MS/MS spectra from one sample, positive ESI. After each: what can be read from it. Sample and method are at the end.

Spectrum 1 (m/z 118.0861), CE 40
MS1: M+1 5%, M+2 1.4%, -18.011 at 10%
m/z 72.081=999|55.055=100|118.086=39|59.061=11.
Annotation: The ion is C5H12NO2+. (p = 1.00). Observed at 92 s.

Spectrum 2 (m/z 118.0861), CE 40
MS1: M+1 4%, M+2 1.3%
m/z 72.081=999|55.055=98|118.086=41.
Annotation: The ion is C5H12NO2+. Likely class: Carboxylic acids and derivatives. (p = 1.00). Observed at 104 s.

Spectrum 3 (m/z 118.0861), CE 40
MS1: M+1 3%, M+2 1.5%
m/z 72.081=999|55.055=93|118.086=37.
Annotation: The ion is C5H12NO2+. (p = 1.00). Observed at 116 s.

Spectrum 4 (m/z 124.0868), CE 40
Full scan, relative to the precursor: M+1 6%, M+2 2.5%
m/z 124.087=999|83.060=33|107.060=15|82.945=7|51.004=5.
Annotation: The ion is C6H10N3+. (p = 1.00). Observed at 124 s.

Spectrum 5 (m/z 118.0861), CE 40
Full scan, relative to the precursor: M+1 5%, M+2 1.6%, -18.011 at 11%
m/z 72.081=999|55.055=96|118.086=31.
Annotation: The ion is C5H12NO2+. (p = 1.00). Observed at 128 s.

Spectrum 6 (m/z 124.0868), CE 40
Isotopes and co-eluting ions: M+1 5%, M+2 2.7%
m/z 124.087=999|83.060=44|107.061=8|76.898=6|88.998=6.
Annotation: The ion is C6H10N3+. (p = 1.00). Observed at 136 s.

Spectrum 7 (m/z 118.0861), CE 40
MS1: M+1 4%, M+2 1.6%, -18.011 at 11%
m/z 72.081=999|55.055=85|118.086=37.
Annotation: The ion is C5H12NO2+. Likely class: Carboxylic acids and derivatives. (p = 1.00). Observed at 141 s.

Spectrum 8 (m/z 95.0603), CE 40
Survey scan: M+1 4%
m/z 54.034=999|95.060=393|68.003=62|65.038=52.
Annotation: The ion is C5H7N2+. (p = 0.98). Observed at 147 s.

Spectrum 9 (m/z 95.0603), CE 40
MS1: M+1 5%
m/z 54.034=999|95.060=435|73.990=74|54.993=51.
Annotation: The ion is C5H7N2+. (p = 0.99). Observed at 159 s.

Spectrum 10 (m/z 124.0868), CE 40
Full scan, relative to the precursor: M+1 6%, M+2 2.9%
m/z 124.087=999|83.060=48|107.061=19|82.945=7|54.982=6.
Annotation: The ion is C6H10N3+. (p = 1.00). Observed at 161 s.

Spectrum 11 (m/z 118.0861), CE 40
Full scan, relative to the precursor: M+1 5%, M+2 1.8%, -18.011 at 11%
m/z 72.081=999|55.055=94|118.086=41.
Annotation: The ion is C5H12NO2+. (p = 1.00). Observed at 165 s.

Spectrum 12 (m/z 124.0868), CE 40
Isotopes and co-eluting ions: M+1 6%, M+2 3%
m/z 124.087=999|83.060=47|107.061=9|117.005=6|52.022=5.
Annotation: The ion is C6H10N3+. (p = 1.00). Observed at 173 s.

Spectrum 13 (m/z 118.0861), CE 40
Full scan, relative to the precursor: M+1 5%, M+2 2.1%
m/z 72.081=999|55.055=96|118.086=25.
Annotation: The ion is C5H12NO2+. (p = 1.00). Observed at 190 s.

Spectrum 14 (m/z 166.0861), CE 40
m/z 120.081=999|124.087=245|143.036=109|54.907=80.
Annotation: Ion C9H12NO2+, likely [M+H]+ of C9H11NO2; structure open. (p = 0.94). Observed at 192 s.
Chance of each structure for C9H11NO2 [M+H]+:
Phenylalanine, NC(Cc1ccccc1)C(=O)O 27%
none of these 73%

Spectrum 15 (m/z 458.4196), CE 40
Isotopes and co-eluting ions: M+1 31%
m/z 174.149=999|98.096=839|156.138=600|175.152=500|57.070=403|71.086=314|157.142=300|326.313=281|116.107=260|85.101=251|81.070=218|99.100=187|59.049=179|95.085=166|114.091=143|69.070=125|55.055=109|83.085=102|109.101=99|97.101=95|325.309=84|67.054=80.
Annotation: Ion C27H56NO4+, likely [M+H]+ of C27H55NO4; structure open. (p = 0.96). Observed at 196 s.

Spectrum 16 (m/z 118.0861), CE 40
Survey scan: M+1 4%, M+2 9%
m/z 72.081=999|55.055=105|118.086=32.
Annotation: The ion is C5H12NO2+. (p = 1.00). Observed at 202 s.

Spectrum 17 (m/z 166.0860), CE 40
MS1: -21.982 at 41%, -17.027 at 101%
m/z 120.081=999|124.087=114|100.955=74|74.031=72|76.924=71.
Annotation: Ion C9H12NO2+, likely [M+H]+ of C9H11NO2; structure open. (p = 0.95). Observed at 203 s.
Chance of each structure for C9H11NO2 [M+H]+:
Phenylalanine, NC(Cc1ccccc1)C(=O)O 27%
none of these 73%

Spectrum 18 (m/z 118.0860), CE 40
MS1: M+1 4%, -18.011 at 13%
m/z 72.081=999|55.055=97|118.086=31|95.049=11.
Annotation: The ion is C5H12NO2+. (p = 1.00). Observed at 213 s.

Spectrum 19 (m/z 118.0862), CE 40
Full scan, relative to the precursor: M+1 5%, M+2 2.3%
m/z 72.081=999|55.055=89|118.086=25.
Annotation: The ion is C5H12NO2+. (p = 1.00). Observed at 225 s.

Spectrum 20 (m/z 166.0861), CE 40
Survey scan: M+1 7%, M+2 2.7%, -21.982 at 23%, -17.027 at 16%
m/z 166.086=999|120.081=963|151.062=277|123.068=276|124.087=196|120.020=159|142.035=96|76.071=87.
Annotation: Ion C9H12NO2+, likely [M+H]+ of C9H11NO2; structure open. (p = 0.95). Observed at 230 s.
Chance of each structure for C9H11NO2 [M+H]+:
Phenylalanine, NC(Cc1ccccc1)C(=O)O 17%
none of these 83%

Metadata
Sample origin: Mus musculus
Acquired on: Thermo Q Exactive Orbitrap
Treatment: vehicle (saline, oral gavage)
Time: 2 hours after treatment
Material: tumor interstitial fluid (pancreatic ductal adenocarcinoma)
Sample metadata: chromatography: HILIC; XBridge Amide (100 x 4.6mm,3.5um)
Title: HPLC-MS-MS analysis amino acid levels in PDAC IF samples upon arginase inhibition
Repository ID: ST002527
